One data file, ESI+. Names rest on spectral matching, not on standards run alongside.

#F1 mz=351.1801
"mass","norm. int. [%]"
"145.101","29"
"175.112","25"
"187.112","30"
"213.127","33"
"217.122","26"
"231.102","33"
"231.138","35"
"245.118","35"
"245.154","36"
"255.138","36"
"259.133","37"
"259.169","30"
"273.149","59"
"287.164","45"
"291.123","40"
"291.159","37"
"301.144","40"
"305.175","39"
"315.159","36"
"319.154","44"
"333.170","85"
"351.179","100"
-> C19H27O6+; most likely C19H26O6 as [M+H]+. No structure assigned. Estimated probability 0.89. Retention 16.6 min.
Peak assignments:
351.179 = C19H27O6+ (precursor)
333.170 = C19H25O5+
319.154 = C18H23O5+
315.159 = C19H23O4+
305.175 = C18H25O4+
301.144 = C18H21O4+
291.159 = C17H23O4+
291.123 = C16H19O5+
287.164 = C18H23O3+
273.149 = C17H21O3+
259.169 = C17H23O2+
259.133 = C16H19O3+
255.138 = C17H19O2+
245.154 = C16H21O2+
245.118 = C15H17O3+
231.138 = C15H19O2+
231.102 = C14H15O3+
217.122 = C14H17O2+
213.127 = C15H17O+
187.112 = C13H15O+
175.112 = C12H15O+
145.101 = C11H13+

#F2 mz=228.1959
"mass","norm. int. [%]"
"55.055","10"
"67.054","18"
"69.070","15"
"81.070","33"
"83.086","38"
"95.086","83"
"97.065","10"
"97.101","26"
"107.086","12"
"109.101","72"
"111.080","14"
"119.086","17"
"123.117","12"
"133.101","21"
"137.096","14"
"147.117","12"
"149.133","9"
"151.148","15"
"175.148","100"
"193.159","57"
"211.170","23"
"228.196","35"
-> Composition C13H26NO2+; not identified further. Class: Fatty Acyls. Estimated probability 1.00. Retention 16.7 min.
Peak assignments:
228.196 = C13H26NO2+ (precursor)
211.170 = C13H23O2+
193.159 = C13H21O+
175.148 = C13H19+
151.148 = C11H19+
149.133 = C11H17+
147.117 = C11H15+
133.101 = C10H13+
123.117 = C9H15+
119.086 = C9H11+
111.080 = C7H11O+
109.101 = C8H13+
107.086 = C8H11+
97.101 = C7H13+
97.065 = C6H9O+
95.086 = C7H11+
83.086 = C6H11+
81.070 = C6H9+
69.070 = C5H9+
67.054 = C5H7+
55.055 = C4H7+

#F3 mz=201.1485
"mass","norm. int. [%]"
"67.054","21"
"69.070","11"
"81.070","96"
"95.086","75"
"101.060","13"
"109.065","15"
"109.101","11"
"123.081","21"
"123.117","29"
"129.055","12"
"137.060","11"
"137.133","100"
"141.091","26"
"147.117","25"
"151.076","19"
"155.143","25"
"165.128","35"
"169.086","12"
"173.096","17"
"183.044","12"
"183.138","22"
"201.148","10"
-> Composition C11H21O3+; not identified further. Estimated probability 1.00. Retention 16.7 min.
Peak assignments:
201.148 = C11H21O3+ (precursor)
183.138 = C11H19O2+
165.128 = C11H17O+
155.143 = C10H19O+
147.117 = C11H15+
141.091 = C8H13O2+
137.133 = C10H17+
129.055 = C6H9O3+
123.117 = C9H15+
123.081 = C8H11O+
109.101 = C8H13+
109.065 = C7H9O+
101.060 = C5H9O2+
95.086 = C7H11+
81.070 = C6H9+
69.070 = C5H9+
67.054 = C5H7+

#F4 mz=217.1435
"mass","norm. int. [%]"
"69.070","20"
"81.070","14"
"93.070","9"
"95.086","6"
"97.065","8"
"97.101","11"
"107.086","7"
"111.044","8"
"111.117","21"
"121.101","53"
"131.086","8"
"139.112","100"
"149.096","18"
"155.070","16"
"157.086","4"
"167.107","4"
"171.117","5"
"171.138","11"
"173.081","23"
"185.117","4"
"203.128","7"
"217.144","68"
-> Formula C11H20O4, ion [M+H]+. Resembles 10-Methoxy-10-oxodecanoic acid (COC(=O)CCCCCCCCC(=O)O) but not peak for peak; possibly an isomer. Shorthand FA 10:1;O2 methyl ester. Class: Organic acids and derivatives / Hydroxy acids and derivatives. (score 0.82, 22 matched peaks). Retention 16.7 min.
Peak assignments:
217.144 = C11H21O4+ (precursor)
203.128 = C10H19O4+
185.117 = C10H17O3+
171.138 = C10H19O2+
167.107 = C10H15O2+
149.096 = C10H13O+
139.112 = C9H15O+
131.086 = C10H11+
121.101 = C9H13+
111.117 = C8H15+
107.086 = C8H11+
97.101 = C7H13+
97.065 = C6H9O+
95.086 = C7H11+
93.070 = C7H9+
81.070 = C6H9+
69.070 = C5H9+

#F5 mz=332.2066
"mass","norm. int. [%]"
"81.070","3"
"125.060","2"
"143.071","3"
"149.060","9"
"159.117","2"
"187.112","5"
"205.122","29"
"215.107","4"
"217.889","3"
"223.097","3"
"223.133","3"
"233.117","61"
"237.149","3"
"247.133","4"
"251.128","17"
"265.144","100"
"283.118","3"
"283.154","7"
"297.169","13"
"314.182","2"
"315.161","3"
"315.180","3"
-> Composition C16H30NO6+; not identified further. Estimated probability 0.99. Retention 16.7 min.
Peak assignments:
297.169 = C16H25O5+
283.154 = C15H23O5+
265.144 = C15H21O4+
251.128 = C14H19O4+
233.117 = C14H17O3+
215.107 = C14H15O2+
205.122 = C13H17O2+
187.112 = C13H15O+
149.060 = C9H9O2+

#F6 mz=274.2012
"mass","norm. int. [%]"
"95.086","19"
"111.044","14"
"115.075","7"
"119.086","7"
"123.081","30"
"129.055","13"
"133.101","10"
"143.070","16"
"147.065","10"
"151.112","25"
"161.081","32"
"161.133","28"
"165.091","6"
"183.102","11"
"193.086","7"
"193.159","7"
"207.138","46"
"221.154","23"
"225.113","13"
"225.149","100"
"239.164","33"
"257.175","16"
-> Composition C14H28NO4+; not identified further. Estimated probability 1.00. Retention 16.7 min.
Peak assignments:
257.175 = C14H25O4+
239.164 = C14H23O3+
225.149 = C13H21O3+
221.154 = C14H21O2+
207.138 = C13H19O2+
193.159 = C13H21O+
161.133 = C12H17+
161.081 = C7H13O4+
147.065 = C6H11O4+
143.070 = C7H11O3+
133.101 = C10H13+
129.055 = C6H9O3+
123.081 = C8H11O+
119.086 = C9H11+
115.075 = C6H11O2+
111.044 = C6H7O2+
95.086 = C7H11+

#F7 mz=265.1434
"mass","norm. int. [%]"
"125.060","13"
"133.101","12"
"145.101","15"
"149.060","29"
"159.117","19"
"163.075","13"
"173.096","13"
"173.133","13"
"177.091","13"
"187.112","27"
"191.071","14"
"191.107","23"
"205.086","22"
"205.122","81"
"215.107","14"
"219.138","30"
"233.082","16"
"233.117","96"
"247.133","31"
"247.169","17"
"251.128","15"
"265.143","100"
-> Composition C15H21O4+; not identified further. Estimated probability 1.00. Retention 16.7 min.
Peak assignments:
265.143 = C15H21O4+ (precursor)
251.128 = C14H19O4+
247.133 = C15H19O3+
233.117 = C14H17O3+
219.138 = C14H19O2+
215.107 = C14H15O2+
205.122 = C13H17O2+
205.086 = C12H13O3+
191.107 = C12H15O2+
191.071 = C11H11O3+
187.112 = C13H15O+
177.091 = C11H13O2+
173.133 = C13H17+
173.096 = C12H13O+
163.075 = C10H11O2+
159.117 = C12H15+
149.060 = C9H9O2+
145.101 = C11H13+
133.101 = C10H13+
125.060 = C7H9O2+

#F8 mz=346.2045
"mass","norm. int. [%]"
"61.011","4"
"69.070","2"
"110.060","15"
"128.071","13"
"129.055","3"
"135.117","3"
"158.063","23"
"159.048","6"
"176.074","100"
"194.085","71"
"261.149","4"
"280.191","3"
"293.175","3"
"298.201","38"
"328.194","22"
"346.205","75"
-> Tentative composition C17H32NO4S+. Estimated probability 0.87. Retention 16.7 min.
Peak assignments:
346.205 = C17H32NO4S+ (precursor)
328.194 = C17H30NO3S+
298.201 = C16H28NO4+
194.085 = C7H16NO3S+
176.074 = C7H14NO2S+
159.048 = C7H11O2S+
158.063 = C7H12NOS+
128.071 = C6H10NO2+
110.060 = C6H8NO+

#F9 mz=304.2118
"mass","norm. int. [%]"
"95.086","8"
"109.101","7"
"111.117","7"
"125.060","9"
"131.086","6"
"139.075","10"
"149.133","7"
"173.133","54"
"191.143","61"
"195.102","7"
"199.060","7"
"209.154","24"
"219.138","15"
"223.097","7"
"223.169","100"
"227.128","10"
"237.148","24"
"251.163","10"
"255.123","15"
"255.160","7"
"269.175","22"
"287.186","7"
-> Composition C15H30NO5+; not identified further. Estimated probability 1.00. Retention 16.7 min.
Peak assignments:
287.186 = C15H27O5+
269.175 = C15H25O4+
255.160 = C14H23O4+
237.148 = C14H21O3+
227.128 = C12H19O4+
223.169 = C14H23O2+
219.138 = C14H19O2+
209.154 = C13H21O2+
191.143 = C13H19O+
173.133 = C13H17+
149.133 = C11H17+
139.075 = C8H11O2+
131.086 = C10H11+
125.060 = C7H9O2+
111.117 = C8H15+
109.101 = C8H13+
95.086 = C7H11+

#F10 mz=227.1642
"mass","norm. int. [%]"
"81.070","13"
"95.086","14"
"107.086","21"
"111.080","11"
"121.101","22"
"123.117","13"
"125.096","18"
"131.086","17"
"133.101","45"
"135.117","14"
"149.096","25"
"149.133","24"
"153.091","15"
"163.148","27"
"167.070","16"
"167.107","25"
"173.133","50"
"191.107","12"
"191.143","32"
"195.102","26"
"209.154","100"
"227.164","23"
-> Composition C13H23O3+; not identified further. Estimated probability 1.00. Retention 16.8 min.
Peak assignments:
227.164 = C13H23O3+ (precursor)
209.154 = C13H21O2+
191.143 = C13H19O+
173.133 = C13H17+
167.107 = C10H15O2+
163.148 = C12H19+
153.091 = C9H13O2+
149.133 = C11H17+
149.096 = C10H13O+
135.117 = C10H15+
133.101 = C10H13+
131.086 = C10H11+
125.096 = C8H13O+
123.117 = C9H15+
121.101 = C9H13+
111.080 = C7H11O+
107.086 = C8H11+
95.086 = C7H11+
81.070 = C6H9+

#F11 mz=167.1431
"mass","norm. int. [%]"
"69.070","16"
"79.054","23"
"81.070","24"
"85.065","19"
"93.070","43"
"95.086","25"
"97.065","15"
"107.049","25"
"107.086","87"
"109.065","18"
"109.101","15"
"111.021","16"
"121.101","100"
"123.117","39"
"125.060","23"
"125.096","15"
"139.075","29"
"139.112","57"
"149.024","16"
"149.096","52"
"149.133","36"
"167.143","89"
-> Composition C11H19O+; not identified further. Estimated probability 1.00. Retention 16.8 min.
Peak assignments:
167.143 = C11H19O+ (precursor)
149.133 = C11H17+
139.112 = C9H15O+
125.096 = C8H13O+
123.117 = C9H15+
121.101 = C9H13+
109.101 = C8H13+
109.065 = C7H9O+
107.086 = C8H11+
97.065 = C6H9O+
95.086 = C7H11+
93.070 = C7H9+
85.065 = C5H9O+
81.070 = C6H9+
79.054 = C6H7+
69.070 = C5H9+

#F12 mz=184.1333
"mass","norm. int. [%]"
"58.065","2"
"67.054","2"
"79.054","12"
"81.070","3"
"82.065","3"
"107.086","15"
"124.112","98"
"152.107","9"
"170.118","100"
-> Composition C10H18NO2+; not identified further. Estimated probability 1.00. Retention 16.8 min.
Peak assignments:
170.118 = C9H16NO2+
152.107 = C9H14NO+
124.112 = C8H14N+
107.086 = C8H11+
79.054 = C6H7+

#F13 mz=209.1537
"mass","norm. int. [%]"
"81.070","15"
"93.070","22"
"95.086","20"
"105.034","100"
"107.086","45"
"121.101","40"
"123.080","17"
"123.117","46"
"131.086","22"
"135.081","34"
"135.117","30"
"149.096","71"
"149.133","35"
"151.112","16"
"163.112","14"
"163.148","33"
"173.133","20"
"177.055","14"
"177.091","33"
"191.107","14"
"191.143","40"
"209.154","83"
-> Composition C13H21O2+; not identified further. Estimated probability 1.00. May be an in-source fragment of F10. Retention 16.8 min.
Peak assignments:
209.154 = C13H21O2+ (precursor)
191.143 = C13H19O+
173.133 = C13H17+
163.148 = C12H19+
163.112 = C11H15O+
151.112 = C10H15O+
149.133 = C11H17+
149.096 = C10H13O+
135.117 = C10H15+
135.081 = C9H11O+
131.086 = C10H11+
123.117 = C9H15+
123.080 = C8H11O+
121.101 = C9H13+
107.086 = C8H11+
105.034 = C7H5O+
95.086 = C7H11+
93.070 = C7H9+
81.070 = C6H9+

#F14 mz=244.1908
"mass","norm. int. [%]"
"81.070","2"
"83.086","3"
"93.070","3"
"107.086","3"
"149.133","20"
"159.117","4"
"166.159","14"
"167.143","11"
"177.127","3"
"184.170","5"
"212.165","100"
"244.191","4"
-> C13H26NO3+; most likely C13H25NO3 as [M+H]+. No structure assigned. Class: Fatty Acyls. Estimated probability 1.00. Retention 16.8 min.
Peak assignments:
244.191 = C13H26NO3+ (precursor)
212.165 = C12H22NO2+
184.170 = C11H22NO+
167.143 = C11H19O+
166.159 = C11H20N+
149.133 = C11H17+

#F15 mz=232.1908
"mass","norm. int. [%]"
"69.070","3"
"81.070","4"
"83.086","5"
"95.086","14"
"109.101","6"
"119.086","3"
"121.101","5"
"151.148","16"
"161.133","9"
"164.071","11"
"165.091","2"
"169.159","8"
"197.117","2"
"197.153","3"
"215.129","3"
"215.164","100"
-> Composition C12H26NO3+; not identified further. Estimated probability 1.00. Retention 16.8 min.
Peak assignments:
215.164 = C12H23O3+
169.159 = C11H21O+
161.133 = C12H17+
151.148 = C11H19+
121.101 = C9H13+
109.101 = C8H13+
95.086 = C7H11+
83.086 = C6H11+
81.070 = C6H9+

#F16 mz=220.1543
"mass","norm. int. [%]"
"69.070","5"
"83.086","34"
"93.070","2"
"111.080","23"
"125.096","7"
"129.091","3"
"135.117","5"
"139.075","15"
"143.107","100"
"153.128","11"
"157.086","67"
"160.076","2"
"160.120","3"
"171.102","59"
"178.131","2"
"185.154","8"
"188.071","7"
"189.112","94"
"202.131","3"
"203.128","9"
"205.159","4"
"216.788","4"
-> C10H22NO4+; most likely C10H18O4 as [M+NH4]+. No structure assigned. Class: Fatty Acyls. Estimated probability 0.95. Retention 16.9 min.
Candidates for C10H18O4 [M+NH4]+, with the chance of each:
Dimethyl suberate, COC(=O)CCCCCCC(=O)OC, p=43%
COC(=O)CCCCCCCC(=O)O, p=4%
Sebacic acid, O=C(O)CCCCCCCCC(=O)O, p=3%
none of these, p=50%
Peak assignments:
203.128 = C10H19O4+
189.112 = C9H17O4+
171.102 = C9H15O3+
157.086 = C8H13O3+
143.107 = C8H15O2+
139.075 = C8H11O2+
125.096 = C8H13O+
111.080 = C7H11O+
83.086 = C6H11+
69.070 = C5H9+

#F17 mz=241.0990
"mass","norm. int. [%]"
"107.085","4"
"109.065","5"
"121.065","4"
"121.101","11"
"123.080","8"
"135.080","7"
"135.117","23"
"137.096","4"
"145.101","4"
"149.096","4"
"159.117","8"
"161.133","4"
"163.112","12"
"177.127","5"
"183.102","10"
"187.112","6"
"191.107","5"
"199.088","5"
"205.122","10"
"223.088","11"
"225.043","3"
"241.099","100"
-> Composition C13H18ClO2+; not identified further. Estimated probability 0.99. Retention 16.9 min.
Peak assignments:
241.099 = C13H18ClO2+ (precursor)
223.088 = C13H16ClO+
205.122 = C13H17O2+
199.088 = C11H16ClO+
191.107 = C12H15O2+
187.112 = C13H15O+
177.127 = C12H17O+
163.112 = C11H15O+
161.133 = C12H17+
159.117 = C12H15+
149.096 = C10H13O+
145.101 = C11H13+
137.096 = C9H13O+
135.117 = C10H15+
135.080 = C9H11O+
123.080 = C8H11O+
121.101 = C9H13+
121.065 = C8H9O+
109.065 = C7H9O+
107.085 = C8H11+

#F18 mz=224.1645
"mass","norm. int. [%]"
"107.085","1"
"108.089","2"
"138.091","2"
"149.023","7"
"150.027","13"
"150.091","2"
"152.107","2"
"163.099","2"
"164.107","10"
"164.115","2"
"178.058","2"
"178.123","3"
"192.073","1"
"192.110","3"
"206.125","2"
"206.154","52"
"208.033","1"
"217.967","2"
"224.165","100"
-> Composition C13H22NO2+; not identified further. Estimated probability 1.00. Retention 16.9 min.
Peak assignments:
224.165 = C13H22NO2+ (precursor)
206.154 = C13H20NO+
178.123 = C11H16NO+
164.107 = C10H14NO+

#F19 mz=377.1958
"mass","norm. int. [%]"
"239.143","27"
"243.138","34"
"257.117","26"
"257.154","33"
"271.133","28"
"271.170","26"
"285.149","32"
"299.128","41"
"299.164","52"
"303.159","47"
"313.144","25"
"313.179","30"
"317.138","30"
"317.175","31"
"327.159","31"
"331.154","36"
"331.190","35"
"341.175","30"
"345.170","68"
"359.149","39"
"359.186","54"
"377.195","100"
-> C21H29O6+; most likely C21H28O6 as [M+H]+. No structure assigned. Estimated probability 0.83. Retention 16.9 min.
Candidates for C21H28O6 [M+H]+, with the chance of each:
picrasin B, COC1=C(C)C2CC(=O)OC3CC4C(C)CC(O)C(=O)C4(C)C(C1=O)C32C, p=7%
12alpha-Hydroxy-13,18-dehydroparain, C=C1C(O)C(O)C2C3(C)C(=O)C(OC)=CC(C)C3CC3OC(=O)CC1C32C, p=5%
none of these, p=88%
Peak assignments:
377.195 = C21H29O6+ (precursor)
359.186 = C21H27O5+
345.170 = C20H25O5+
341.175 = C21H25O4+
331.190 = C20H27O4+
331.154 = C19H23O5+
327.159 = C20H23O4+
317.175 = C19H25O4+
317.138 = C18H21O5+
313.179 = C20H25O3+
313.144 = C19H21O4+
303.159 = C18H23O4+
299.164 = C19H23O3+
299.128 = C18H19O4+
285.149 = C18H21O3+
271.170 = C18H23O2+
271.133 = C17H19O3+
257.154 = C17H21O2+
257.117 = C16H17O3+
243.138 = C16H19O2+
239.143 = C17H19O+

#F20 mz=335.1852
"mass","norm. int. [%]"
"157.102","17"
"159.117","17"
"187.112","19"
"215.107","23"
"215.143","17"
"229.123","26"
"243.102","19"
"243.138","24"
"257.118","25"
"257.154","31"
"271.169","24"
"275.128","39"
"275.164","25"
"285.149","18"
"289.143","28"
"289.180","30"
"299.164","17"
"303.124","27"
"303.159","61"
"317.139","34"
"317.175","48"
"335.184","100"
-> Composition C19H27O5+; not identified further. Estimated probability 1.00. Retention 16.9 min.
Peak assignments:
335.184 = C19H27O5+ (precursor)
317.175 = C19H25O4+
303.159 = C18H23O4+
299.164 = C19H23O3+
289.180 = C18H25O3+
289.143 = C17H21O4+
285.149 = C18H21O3+
275.164 = C17H23O3+
275.128 = C16H19O4+
271.169 = C18H23O2+
257.154 = C17H21O2+
257.118 = C16H17O3+
243.138 = C16H19O2+
229.123 = C15H17O2+
215.143 = C15H19O+
215.107 = C14H15O2+
187.112 = C13H15O+
159.117 = C12H15+
157.102 = C12H13+

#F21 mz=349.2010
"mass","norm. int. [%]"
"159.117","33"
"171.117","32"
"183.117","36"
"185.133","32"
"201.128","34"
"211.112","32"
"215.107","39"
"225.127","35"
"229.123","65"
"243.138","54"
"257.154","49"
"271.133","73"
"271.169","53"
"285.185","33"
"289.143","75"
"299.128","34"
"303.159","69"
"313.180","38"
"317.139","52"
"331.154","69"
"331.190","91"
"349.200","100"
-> C20H29O5+; most likely C20H28O5 as [M+H]+. No structure assigned. Estimated probability 0.83. Retention 16.9 min.
Peak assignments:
349.200 = C20H29O5+ (precursor)
331.190 = C20H27O4+
313.180 = C20H25O3+
303.159 = C18H23O4+
289.143 = C17H21O4+
285.185 = C19H25O2+
271.169 = C18H23O2+
271.133 = C17H19O3+
257.154 = C17H21O2+
243.138 = C16H19O2+
229.123 = C15H17O2+
215.107 = C14H15O2+
201.128 = C14H17O+
185.133 = C14H17+
183.117 = C14H15+
171.117 = C13H15+
159.117 = C12H15+

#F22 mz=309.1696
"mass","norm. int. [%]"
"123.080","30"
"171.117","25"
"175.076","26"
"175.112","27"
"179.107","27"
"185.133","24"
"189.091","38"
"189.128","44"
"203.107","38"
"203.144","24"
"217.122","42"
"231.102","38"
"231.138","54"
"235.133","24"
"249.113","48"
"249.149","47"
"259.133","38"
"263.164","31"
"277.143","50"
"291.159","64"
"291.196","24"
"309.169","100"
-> Composition C17H25O5+; not identified further. Estimated probability 0.99. Retention 17.0 min.
Peak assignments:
309.169 = C17H25O5+ (precursor)
291.159 = C17H23O4+
277.143 = C16H21O4+
263.164 = C16H23O3+
259.133 = C16H19O3+
249.149 = C15H21O3+
249.113 = C14H17O4+
235.133 = C14H19O3+
231.138 = C15H19O2+
231.102 = C14H15O3+
217.122 = C14H17O2+
203.144 = C14H19O+
203.107 = C13H15O2+
189.128 = C13H17O+
189.091 = C12H13O2+
185.133 = C14H17+
179.107 = C11H15O2+
175.112 = C12H15O+
175.076 = C11H11O2+
171.117 = C13H15+
123.080 = C8H11O+

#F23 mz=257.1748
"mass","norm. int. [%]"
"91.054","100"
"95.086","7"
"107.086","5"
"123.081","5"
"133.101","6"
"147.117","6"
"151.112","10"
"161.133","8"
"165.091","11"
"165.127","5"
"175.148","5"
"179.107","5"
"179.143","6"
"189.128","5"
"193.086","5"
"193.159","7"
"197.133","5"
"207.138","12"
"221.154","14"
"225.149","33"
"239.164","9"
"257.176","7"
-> Composition C14H25O4+; not identified further. Estimated probability 1.00. Retention 17.0 min.
Peak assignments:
257.176 = C14H25O4+ (precursor)
239.164 = C14H23O3+
225.149 = C13H21O3+
221.154 = C14H21O2+
207.138 = C13H19O2+
193.159 = C13H21O+
189.128 = C13H17O+
179.143 = C12H19O+
179.107 = C11H15O2+
175.148 = C13H19+
165.127 = C11H17O+
161.133 = C12H17+
151.112 = C10H15O+
147.117 = C11H15+
133.101 = C10H13+
123.081 = C8H11O+
107.086 = C8H11+
95.086 = C7H11+
91.054 = C7H7+

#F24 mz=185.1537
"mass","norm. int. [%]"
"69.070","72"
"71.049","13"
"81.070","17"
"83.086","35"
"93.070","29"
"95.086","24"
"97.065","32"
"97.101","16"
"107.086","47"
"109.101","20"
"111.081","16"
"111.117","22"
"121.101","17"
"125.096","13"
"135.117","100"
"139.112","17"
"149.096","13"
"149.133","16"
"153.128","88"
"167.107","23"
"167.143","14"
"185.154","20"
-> C11H21O2+; most likely C11H20O2 as [M+H]+. No structure assigned. Estimated probability 0.90. Retention 17.0 min.
Peak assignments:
185.154 = C11H21O2+ (precursor)
167.143 = C11H19O+
153.128 = C10H17O+
149.133 = C11H17+
139.112 = C9H15O+
135.117 = C10H15+
125.096 = C8H13O+
121.101 = C9H13+
111.117 = C8H15+
111.081 = C7H11O+
109.101 = C8H13+
107.086 = C8H11+
97.101 = C7H13+
97.065 = C6H9O+
95.086 = C7H11+
93.070 = C7H9+
83.086 = C6H11+
81.070 = C6H9+
71.049 = C4H7O+
69.070 = C5H9+

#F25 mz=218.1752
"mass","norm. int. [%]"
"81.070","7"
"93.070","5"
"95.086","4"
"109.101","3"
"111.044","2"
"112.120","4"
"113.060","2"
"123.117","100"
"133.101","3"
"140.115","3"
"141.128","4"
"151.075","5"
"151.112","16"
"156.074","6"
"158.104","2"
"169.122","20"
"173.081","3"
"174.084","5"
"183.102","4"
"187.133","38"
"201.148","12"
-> Composition C11H24NO3+; not identified further. Estimated probability 1.00. Retention 17.0 min.
Peak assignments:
201.148 = C11H21O3+
187.133 = C10H19O3+
169.122 = C10H17O2+
151.112 = C10H15O+
123.117 = C9H15+
93.070 = C7H9+
81.070 = C6H9+

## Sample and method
Source given for the study: environmental samples
Study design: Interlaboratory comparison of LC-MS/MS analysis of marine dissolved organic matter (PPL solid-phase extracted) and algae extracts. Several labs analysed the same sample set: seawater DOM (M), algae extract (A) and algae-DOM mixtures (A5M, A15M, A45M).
Sample metadata: material: marine dissolved organic matter, PPL extract; extract: PPL solid-phase extraction; method: laboratory 24
Study: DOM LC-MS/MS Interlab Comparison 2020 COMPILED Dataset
